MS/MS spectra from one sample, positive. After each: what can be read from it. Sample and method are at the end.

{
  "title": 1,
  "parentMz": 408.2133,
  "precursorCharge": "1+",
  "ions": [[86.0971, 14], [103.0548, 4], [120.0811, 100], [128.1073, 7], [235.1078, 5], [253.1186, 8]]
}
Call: Ion C20H30N3O6+, likely [M+H]+ of C20H29N3O6; structure open. Likely class: Carboxylic acids and derivatives. Collision energy 27.5.
Peaks:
  253.1186 C12H17N2O4+
  235.1078 C12H15N2O3+
  128.1073 C7H14NO+
  120.0811 C8H10N+
  86.0971 C5H12N+

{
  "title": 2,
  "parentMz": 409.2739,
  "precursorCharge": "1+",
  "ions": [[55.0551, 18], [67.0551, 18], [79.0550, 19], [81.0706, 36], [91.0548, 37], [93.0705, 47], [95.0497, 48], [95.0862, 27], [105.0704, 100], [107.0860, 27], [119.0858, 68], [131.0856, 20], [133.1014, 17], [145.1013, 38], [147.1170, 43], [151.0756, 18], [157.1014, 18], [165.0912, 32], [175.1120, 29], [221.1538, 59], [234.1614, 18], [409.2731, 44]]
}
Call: The ion is C27H37O3+. Collision energy 27.5.
Peaks:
  409.2731 C27H37O3+ precursor
  234.1614 C15H22O2+•
  221.1538 C14H21O2+
  175.1120 C12H15O+
  165.0912 C10H13O2+
  157.1014 C12H13+
  151.0756 C9H11O2+
  147.1170 C11H15+
  145.1013 C11H13+
  133.1014 C10H13+
  131.0856 C10H11+
  119.0858 C9H11+
  107.0860 C8H11+
  105.0704 C8H9+
  95.0862 C7H11+
  95.0497 C6H7O+
  93.0705 C7H9+
  91.0548 C7H7+
  81.0706 C6H9+
  79.0550 C6H7+
  67.0551 C5H7+
  55.0551 C4H7+

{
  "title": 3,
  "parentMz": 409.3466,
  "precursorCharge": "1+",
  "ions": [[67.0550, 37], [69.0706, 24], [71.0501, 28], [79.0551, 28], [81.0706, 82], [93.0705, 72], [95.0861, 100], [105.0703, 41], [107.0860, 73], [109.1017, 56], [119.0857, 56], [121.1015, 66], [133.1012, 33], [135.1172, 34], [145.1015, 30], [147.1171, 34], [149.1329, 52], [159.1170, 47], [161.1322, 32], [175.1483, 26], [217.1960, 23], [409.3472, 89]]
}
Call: The ion is C29H45O+. Collision energy 27.5.
Peaks:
  409.3472 C29H45O+ precursor
  217.1960 C16H25+
  175.1483 C13H19+
  161.1322 C12H17+
  159.1170 C12H15+
  149.1329 C11H17+
  147.1171 C11H15+
  145.1015 C11H13+
  135.1172 C10H15+
  133.1012 C10H13+
  121.1015 C9H13+
  119.0857 C9H11+
  109.1017 C8H13+
  107.0860 C8H11+
  105.0703 C8H9+
  95.0861 C7H11+
  93.0705 C7H9+
  81.0706 C6H9+
  79.0551 C6H7+
  71.0501 C4H7O+
  69.0706 C5H9+
  67.0550 C5H7+

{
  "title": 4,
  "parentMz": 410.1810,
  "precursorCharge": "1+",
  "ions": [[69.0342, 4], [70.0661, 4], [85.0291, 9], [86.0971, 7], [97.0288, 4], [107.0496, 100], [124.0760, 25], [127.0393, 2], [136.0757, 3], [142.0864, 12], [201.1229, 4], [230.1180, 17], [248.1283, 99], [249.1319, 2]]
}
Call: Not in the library, but it fragments like a known compound (CC1(C)C(Cc2ccc(OC3OC(CO)C(O)C(O)C3O)cc2)NC(=O)C1O) offset by +12.0000 = +C. 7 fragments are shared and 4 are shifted. Formula C20H27NO8, [M+H]+. The link is tentative. Collision energy 27.5.
Peaks:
  248.1283 C14H18NO3+
  230.1180 C14H16NO2+
  136.0757 C8H10NO+
  127.0393 C6H7O3+
  124.0760 C7H10NO+
  107.0496 C7H7O+
  97.0288 C5H5O2+
  85.0291 C4H5O2+
  70.0661 C4H8N+
  69.0342 C4H5O+

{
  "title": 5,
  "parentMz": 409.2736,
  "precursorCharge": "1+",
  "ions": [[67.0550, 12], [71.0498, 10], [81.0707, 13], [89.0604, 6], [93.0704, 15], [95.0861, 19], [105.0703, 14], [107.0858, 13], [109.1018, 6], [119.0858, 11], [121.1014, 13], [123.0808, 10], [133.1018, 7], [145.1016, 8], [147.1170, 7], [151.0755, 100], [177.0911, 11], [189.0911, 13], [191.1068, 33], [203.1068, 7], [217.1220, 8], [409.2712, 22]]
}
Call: The ion is C27H37O3+. Collision energy 27.5.
Peaks:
  409.2712 C27H37O3+ precursor
  203.1068 C13H15O2+
  191.1068 C12H15O2+
  189.0911 C12H13O2+
  177.0911 C11H13O2+
  151.0755 C9H11O2+
  147.1170 C11H15+
  145.1016 C11H13+
  133.1018 C10H13+
  123.0808 C8H11O+
  121.1014 C9H13+
  119.0858 C9H11+
  109.1018 C8H13+
  107.0858 C8H11+
  105.0703 C8H9+
  95.0861 C7H11+
  93.0704 C7H9+
  81.0707 C6H9+
  71.0498 C4H7O+
  67.0550 C5H7+

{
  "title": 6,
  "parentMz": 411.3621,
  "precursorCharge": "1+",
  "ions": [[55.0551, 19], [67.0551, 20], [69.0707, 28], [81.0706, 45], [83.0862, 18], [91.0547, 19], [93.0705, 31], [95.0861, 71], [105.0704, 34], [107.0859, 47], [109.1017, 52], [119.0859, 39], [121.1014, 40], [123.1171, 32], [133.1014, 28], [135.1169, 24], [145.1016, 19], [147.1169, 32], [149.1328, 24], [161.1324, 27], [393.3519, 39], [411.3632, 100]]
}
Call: The ion is C29H47O+. Likely class: Prenol lipids. Collision energy 27.5.
Peaks:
  411.3632 C29H47O+ precursor
  393.3519 C29H45+ (H2O lost)
  161.1324 C12H17+
  149.1328 C11H17+
  147.1169 C11H15+
  145.1016 C11H13+
  135.1169 C10H15+
  133.1014 C10H13+
  123.1171 C9H15+
  121.1014 C9H13+
  119.0859 C9H11+
  109.1017 C8H13+
  107.0859 C8H11+
  105.0704 C8H9+
  95.0861 C7H11+
  93.0705 C7H9+
  91.0547 C7H7+
  83.0862 C6H11+
  81.0706 C6H9+
  69.0707 C5H9+
  67.0551 C5H7+
  55.0551 C4H7+

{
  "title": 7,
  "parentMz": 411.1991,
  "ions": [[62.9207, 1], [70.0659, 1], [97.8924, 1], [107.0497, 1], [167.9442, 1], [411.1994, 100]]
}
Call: Unassigned. Collision energy 27.5.

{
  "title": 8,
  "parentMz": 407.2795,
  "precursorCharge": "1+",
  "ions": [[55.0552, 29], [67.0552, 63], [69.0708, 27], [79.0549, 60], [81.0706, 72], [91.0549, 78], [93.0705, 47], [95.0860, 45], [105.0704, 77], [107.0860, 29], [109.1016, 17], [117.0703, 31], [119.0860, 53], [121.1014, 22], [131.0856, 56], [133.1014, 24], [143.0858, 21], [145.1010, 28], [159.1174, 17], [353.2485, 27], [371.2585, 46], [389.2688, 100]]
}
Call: Level 3: related to the [M+H-H2O]+ ion of alprostadil, CCCCCC(O)C=CC1C(O)CC(=O)C1CCCCCCC(=O)O, with +C4H6O (+70.0419 Da). 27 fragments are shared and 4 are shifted. Ion formula C24H39O5+. The link is tentative. Collision energy 27.5.
Peaks:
  389.2688 C24H37O4+ (H2O lost)
  371.2585 C24H35O3+ (2 H2O lost)
  353.2485 C24H33O2+ (3 H2O lost)
  159.1174 C12H15+
  145.1010 C11H13+
  143.0858 C11H11+
  133.1014 C10H13+
  131.0856 C10H11+
  121.1014 C9H13+
  119.0860 C9H11+
  117.0703 C9H9+
  109.1016 C8H13+
  107.0860 C8H11+
  105.0704 C8H9+
  95.0860 C7H11+
  93.0705 C7H9+
  91.0549 C7H7+
  81.0706 C6H9+
  79.0549 C6H7+
  69.0708 C5H9+
  67.0552 C5H7+
  55.0552 C4H7+

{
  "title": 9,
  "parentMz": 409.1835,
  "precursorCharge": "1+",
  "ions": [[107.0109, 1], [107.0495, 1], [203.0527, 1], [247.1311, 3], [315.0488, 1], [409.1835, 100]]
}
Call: The ion is C19H30NaO8+. Collision energy 27.5.
Peaks:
  409.1835 C19H30NaO8+ precursor
  247.1311 C13H20NaO3+
  203.0527 C6H12NaO6+
  107.0495 C7H7O+
  107.0109 C4H4NaO2+
Chance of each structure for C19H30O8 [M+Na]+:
  0.28 CC(=O)C=C(O)C1=C(C)CC(OC2OC(CO)C(O)C(O)C2O)CC1(C)C
  0.12 CC1=C(O)C(=O)CC(C)(C)C1C=CC(C)OC1OC(CO)C(O)C(O)C1O
  0.04 CC(=O)CCC1C(C)=CC(=O)CC1(C)COC1OC(CO)C(O)C(O)C1O
  0.56 none of these

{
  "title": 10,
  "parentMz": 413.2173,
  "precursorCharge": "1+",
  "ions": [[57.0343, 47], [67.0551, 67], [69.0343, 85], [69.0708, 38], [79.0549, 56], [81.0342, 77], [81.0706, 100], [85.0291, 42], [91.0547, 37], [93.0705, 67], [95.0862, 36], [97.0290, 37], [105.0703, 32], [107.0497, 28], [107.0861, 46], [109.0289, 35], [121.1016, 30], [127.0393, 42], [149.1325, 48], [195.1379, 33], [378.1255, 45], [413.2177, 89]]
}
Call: The ion is C21H33O8+. Collision energy 27.5.
Peaks:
  413.2177 C21H33O8+ precursor
  195.1379 C12H19O2+
  149.1325 C11H17+
  127.0393 C6H7O3+
  121.1016 C9H13+
  109.0289 C6H5O2+
  107.0861 C8H11+
  107.0497 C7H7O+
  105.0703 C8H9+
  97.0290 C5H5O2+
  95.0862 C7H11+
  93.0705 C7H9+
  91.0547 C7H7+
  85.0291 C4H5O2+
  81.0706 C6H9+
  81.0342 C5H5O+
  79.0549 C6H7+
  69.0708 C5H9+
  69.0343 C4H5O+
  67.0551 C5H7+
  57.0343 C3H5O+

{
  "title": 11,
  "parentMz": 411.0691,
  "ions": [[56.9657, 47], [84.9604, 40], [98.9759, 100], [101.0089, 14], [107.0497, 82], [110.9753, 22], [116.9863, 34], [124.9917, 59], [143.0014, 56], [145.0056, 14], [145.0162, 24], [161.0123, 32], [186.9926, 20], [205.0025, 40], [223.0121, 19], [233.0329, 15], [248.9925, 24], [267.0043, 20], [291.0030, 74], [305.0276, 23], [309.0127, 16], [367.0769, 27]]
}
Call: No annotation. Collision energy 27.5.

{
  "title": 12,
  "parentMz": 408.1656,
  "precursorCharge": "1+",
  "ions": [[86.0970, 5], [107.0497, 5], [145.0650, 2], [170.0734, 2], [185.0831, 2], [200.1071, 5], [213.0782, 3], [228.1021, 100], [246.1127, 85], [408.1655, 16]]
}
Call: Ion C20H26NO8+, likely [M+H]+ of C20H25NO8; structure open. Collision energy 27.5.
Peaks:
  408.1655 C20H26NO8+ precursor
  246.1127 C14H16NO3+
  228.1021 C14H14NO2+
  200.1071 C13H14NO+
  107.0497 C7H7O+
  86.0970 C5H12N+

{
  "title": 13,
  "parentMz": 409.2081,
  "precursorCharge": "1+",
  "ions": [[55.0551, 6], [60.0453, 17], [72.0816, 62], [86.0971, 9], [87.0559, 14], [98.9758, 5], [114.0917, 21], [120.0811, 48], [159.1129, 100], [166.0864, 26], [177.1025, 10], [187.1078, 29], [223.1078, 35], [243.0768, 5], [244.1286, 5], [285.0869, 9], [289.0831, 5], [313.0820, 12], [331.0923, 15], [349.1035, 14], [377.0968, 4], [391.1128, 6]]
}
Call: Ion C19H29N4O6+, likely [M+H]+ of C19H28N4O6; structure open. Likely class: Polypeptides. Collision energy 27.5.
Peaks:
  223.1078 C11H15N2O3+
  187.1078 C8H15N2O3+
  177.1025 C10H13N2O+
  166.0864 C9H12NO2+
  159.1129 C7H15N2O2+
  120.0811 C8H10N+
  114.0917 C6H12NO+
  87.0559 C3H7N2O+
  86.0971 C5H12N+
  72.0816 C4H10N+
  60.0453 C2H6NO+
  55.0551 C4H7+
Chance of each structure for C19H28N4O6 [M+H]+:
  0.21 CC(C)C(NC(=O)C(N)CO)C(=O)NCC(=O)NC(Cc1ccccc1)C(=O)O (in silico)
  0.79 none of these

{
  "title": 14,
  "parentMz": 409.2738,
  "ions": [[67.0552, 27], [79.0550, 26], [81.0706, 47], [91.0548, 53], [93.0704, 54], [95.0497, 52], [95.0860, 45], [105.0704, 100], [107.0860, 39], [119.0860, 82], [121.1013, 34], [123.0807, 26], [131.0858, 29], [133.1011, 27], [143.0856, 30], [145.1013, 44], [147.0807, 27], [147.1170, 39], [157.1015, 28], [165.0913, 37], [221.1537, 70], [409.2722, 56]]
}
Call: No annotation. Collision energy 27.5.

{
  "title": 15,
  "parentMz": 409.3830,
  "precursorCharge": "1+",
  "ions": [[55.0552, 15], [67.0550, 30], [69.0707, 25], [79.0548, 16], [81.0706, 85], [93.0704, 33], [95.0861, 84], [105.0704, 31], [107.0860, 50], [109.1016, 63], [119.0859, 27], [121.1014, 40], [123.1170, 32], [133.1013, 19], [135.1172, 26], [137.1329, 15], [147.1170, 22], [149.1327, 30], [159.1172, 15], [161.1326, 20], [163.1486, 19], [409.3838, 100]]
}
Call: The ion is C30H49+. Collision energy 27.5.
Peaks:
  409.3838 C30H49+ precursor
  163.1486 C12H19+
  161.1326 C12H17+
  159.1172 C12H15+
  149.1327 C11H17+
  147.1170 C11H15+
  137.1329 C10H17+
  135.1172 C10H15+
  133.1013 C10H13+
  123.1170 C9H15+
  121.1014 C9H13+
  119.0859 C9H11+
  109.1016 C8H13+
  107.0860 C8H11+
  105.0704 C8H9+
  95.0861 C7H11+
  93.0704 C7H9+
  81.0706 C6H9+
  79.0548 C6H7+
  69.0707 C5H9+
  67.0550 C5H7+
  55.0552 C4H7+

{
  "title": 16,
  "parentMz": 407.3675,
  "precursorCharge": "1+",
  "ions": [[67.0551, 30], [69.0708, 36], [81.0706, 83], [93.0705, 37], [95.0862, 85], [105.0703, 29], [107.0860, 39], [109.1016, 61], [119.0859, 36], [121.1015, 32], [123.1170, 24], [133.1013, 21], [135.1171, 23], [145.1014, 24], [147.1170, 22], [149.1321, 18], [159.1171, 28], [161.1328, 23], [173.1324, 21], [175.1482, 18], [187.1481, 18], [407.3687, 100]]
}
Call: The ion is C30H47+. Collision energy 27.5.
Peaks:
  407.3687 C30H47+ precursor
  187.1481 C14H19+
  175.1482 C13H19+
  173.1324 C13H17+
  161.1328 C12H17+
  159.1171 C12H15+
  149.1321 C11H17+
  147.1170 C11H15+
  145.1014 C11H13+
  135.1171 C10H15+
  133.1013 C10H13+
  123.1170 C9H15+
  121.1015 C9H13+
  119.0859 C9H11+
  109.1016 C8H13+
  107.0860 C8H11+
  105.0703 C8H9+
  95.0862 C7H11+
  93.0705 C7H9+
  81.0706 C6H9+
  69.0708 C5H9+
  67.0551 C5H7+

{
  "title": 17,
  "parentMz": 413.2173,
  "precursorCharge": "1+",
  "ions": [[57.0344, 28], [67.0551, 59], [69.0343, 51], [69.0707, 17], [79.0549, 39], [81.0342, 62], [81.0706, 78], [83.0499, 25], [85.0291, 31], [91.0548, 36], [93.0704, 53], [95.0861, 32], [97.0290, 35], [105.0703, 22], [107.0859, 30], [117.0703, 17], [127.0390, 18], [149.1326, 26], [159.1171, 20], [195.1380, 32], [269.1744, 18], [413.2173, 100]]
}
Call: The ion is C21H33O8+. Collision energy 27.5.
Peaks:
  413.2173 C21H33O8+ precursor
  195.1380 C12H19O2+
  159.1171 C12H15+
  149.1326 C11H17+
  127.0390 C6H7O3+
  117.0703 C9H9+
  107.0859 C8H11+
  105.0703 C8H9+
  97.0290 C5H5O2+
  95.0861 C7H11+
  93.0704 C7H9+
  91.0548 C7H7+
  85.0291 C4H5O2+
  83.0499 C5H7O+
  81.0706 C6H9+
  81.0342 C5H5O+
  79.0549 C6H7+
  69.0707 C5H9+
  69.0343 C4H5O+
  67.0551 C5H7+
  57.0344 C3H5O+

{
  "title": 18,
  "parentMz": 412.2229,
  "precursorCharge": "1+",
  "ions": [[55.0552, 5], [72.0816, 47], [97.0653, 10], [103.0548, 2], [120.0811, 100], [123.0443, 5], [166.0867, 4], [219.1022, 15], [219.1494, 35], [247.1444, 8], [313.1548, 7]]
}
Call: Ion C23H30N3O4+, likely [M+H]+ of C23H29N3O4; structure open. Collision energy 27.5.
Peaks:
  313.1548 C18H21N2O3+ (C5H9NO lost)
  247.1444 C14H19N2O2+
  219.1494 C13H19N2O+
  219.1022 C13H15O3+
  123.0443 C7H7O2+
  120.0811 C8H10N+
  97.0653 C6H9O+
  72.0816 C4H10N+
  55.0552 C4H7+
Chance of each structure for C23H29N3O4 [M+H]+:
  0.30 Val-Phe-Phe, CC(C)C(N)C(=O)NC(Cc1ccccc1)C(=O)NC(Cc1ccccc1)C(=O)O
  0.04 Phe-Val-Phe, CC(C)C(NC(=O)C(N)Cc1ccccc1)C(=O)NC(Cc1ccccc1)C(=O)O
  0.66 none of these

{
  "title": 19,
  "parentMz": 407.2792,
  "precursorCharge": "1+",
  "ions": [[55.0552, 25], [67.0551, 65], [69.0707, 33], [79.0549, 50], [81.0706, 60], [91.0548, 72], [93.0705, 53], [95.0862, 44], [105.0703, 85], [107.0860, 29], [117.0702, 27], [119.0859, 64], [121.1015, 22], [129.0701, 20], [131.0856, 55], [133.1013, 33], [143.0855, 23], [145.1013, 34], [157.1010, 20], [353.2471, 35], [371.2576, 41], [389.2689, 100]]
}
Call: The ion is C24H39O5+. Collision energy 27.5.
Peaks:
  389.2689 C24H37O4+ (H2O lost)
  157.1010 C12H13+
  145.1013 C11H13+
  143.0855 C11H11+
  133.1013 C10H13+
  131.0856 C10H11+
  129.0701 C10H9+
  121.1015 C9H13+
  119.0859 C9H11+
  117.0702 C9H9+
  107.0860 C8H11+
  105.0703 C8H9+
  95.0862 C7H11+
  93.0705 C7H9+
  91.0548 C7H7+
  81.0706 C6H9+
  79.0549 C6H7+
  69.0707 C5H9+
  67.0551 C5H7+
  55.0552 C4H7+

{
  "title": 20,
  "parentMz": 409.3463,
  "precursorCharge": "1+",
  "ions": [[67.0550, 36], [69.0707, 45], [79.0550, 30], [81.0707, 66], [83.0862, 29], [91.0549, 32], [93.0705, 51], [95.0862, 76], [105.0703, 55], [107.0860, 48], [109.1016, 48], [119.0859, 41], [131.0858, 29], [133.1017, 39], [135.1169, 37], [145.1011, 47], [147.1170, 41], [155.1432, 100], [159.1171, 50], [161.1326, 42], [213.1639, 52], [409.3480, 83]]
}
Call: The ion is C29H45O+. Collision energy 27.5.
Peaks:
  409.3480 C29H45O+ precursor
  213.1639 C16H21+
  161.1326 C12H17+
  159.1171 C12H15+
  155.1432 C10H19O+
  147.1170 C11H15+
  145.1011 C11H13+
  135.1169 C10H15+
  133.1017 C10H13+
  131.0858 C10H11+
  119.0859 C9H11+
  109.1016 C8H13+
  107.0860 C8H11+
  105.0703 C8H9+
  95.0862 C7H11+
  93.0705 C7H9+
  91.0549 C7H7+
  83.0862 C6H11+
  81.0707 C6H9+
  79.0550 C6H7+
  69.0707 C5H9+
  67.0550 C5H7+

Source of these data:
Source given for the study: Bletilla striata
Instrument: Q Exactive
Dataset: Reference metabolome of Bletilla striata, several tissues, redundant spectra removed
